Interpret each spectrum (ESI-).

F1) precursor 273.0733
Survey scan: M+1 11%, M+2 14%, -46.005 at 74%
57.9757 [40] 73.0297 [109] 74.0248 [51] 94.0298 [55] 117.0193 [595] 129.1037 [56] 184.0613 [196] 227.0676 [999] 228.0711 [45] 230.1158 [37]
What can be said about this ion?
Ion formula C10H13N2O7-; adduct and structure open. Elutes at 86 s. Energy setting: 30.
Assigned peaks: m/z 73.0297 C3H5O2- | m/z 74.0248 C2H4NO2- | m/z 94.0298 C5H4NO- | m/z 117.0193 C4H5O4- | m/z 184.0613 C8H10NO4- loss of C2H3NO3 | m/z 227.0676 C9H11N2O5- loss of CH2O2

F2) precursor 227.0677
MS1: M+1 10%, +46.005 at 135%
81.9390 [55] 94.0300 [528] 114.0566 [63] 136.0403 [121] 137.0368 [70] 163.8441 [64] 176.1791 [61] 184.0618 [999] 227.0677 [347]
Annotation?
Ion formula C9H11N2O5-; adduct and structure open. Likely class: Pyrimidine nucleosides. Elutes at 86 s. Energy setting: 30.
Assigned peaks: m/z 94.0300 C5H4NO- | m/z 114.0566 C5H8NO2- | m/z 136.0403 C7H6NO2- loss of C2H5NO3 | m/z 184.0618 C8H10NO4- loss of HNCO | m/z 227.0677 precursor

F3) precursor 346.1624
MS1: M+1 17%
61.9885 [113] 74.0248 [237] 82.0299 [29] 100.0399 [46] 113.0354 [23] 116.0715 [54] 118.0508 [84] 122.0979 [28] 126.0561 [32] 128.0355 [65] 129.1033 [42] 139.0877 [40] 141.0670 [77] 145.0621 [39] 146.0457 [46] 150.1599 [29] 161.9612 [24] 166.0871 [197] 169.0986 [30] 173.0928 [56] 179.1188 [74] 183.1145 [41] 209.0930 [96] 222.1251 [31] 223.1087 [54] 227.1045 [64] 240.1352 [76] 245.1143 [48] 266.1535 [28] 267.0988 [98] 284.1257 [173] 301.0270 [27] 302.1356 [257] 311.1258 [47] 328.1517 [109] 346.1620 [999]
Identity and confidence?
Ion formula C14H24N3O7-; adduct and structure open. Elutes at 86 s. Energy setting: 30.
Assigned peaks: m/z 74.0248 C2H4NO2- | m/z 82.0299 C4H4NO- | m/z 100.0399 C4H6NO2- | m/z 113.0354 C4H5N2O2- | m/z 116.0715 C5H10NO2- | m/z 118.0508 C4H8NO3- | m/z 122.0979 C8H12N- | m/z 126.0561 C6H8NO2- | m/z 128.0355 C5H6NO3- | m/z 129.1033 C6H13N2O- | m/z 139.0877 C7H11N2O- | m/z 141.0670 C6H9N2O2- | m/z 145.0621 C5H9N2O3- | m/z 146.0457 C5H8NO4- | m/z 166.0871 C9H12NO2- | m/z 169.0986 C8H13N2O2- | m/z 173.0928 C7H13N2O3- | m/z 179.1188 C10H15N2O- | m/z 183.1145 C9H15N2O2- | m/z 209.0930 C10H13N2O3- | m/z 222.1251 C11H16N3O2- | m/z 223.1087 C11H15N2O3- | m/z 227.1045 C10H15N2O4- | m/z 240.1352 C11H18N3O3- | m/z 245.1143 C10H17N2O5- | m/z 267.0988 C12H15N2O5- loss of C2H9NO2 | m/z 284.1257 C12H18N3O5- loss of C2H6O2 | m/z 302.1356 C12H20N3O6- loss of C2H4O | m/z 311.1258 C14H19N2O6- loss of H2O + NH3 | m/z 328.1517 C14H22N3O6- loss of H2O | m/z 346.1620 precursor

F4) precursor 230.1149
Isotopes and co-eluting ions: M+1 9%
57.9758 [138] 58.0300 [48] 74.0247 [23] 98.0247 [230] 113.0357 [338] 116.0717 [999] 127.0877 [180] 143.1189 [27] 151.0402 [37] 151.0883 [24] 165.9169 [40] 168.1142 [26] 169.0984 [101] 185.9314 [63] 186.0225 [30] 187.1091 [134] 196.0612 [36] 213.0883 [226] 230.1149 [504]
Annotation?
Ion formula C9H16N3O4-; adduct and structure open. Likely class: Carboxylic acids and derivatives. May be an in-source fragment. Elutes at 85 s. Energy setting: 30.
Assigned peaks: m/z 58.0300 C2H4NO- | m/z 98.0247 C4H4NO2- | m/z 113.0357 C4H5N2O2- | m/z 116.0717 C5H10NO2- | m/z 127.0877 C6H11N2O- | m/z 169.0984 C8H13N2O2- loss of CH3NO2 | m/z 187.1091 C8H15N2O3- loss of HNCO | m/z 213.0883 C9H13N2O4- loss of NH3 | m/z 230.1149 precursor

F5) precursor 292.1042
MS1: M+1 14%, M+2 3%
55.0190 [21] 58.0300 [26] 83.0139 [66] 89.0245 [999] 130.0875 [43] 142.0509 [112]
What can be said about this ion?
Likely formula C11H19NO8 ([M-H]-, ion C11H18NO8-). Likely class: Organooxygen compounds. Elutes at 87 s. Energy setting: 30.
Candidates for C11H19NO8 [M-H]-, with the chance of each: N-Acetylmuramic acid, CC(=O)NC(C=O)C(OC(C)C(=O)O)C(O)C(O)CO, p=75% | CC(=O)OC1OC(CO)C(O)C(OC(C)C(=O)O)C1N, p=3% | none of these, p=22%
Assigned peaks: m/z 83.0139 C4H3O2- | m/z 89.0245 C3H5O3- | m/z 130.0875 C6H12NO2- | m/z 142.0509 C6H8NO3-

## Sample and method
Acquired on: Thermo Scientific Q Exactive Plus
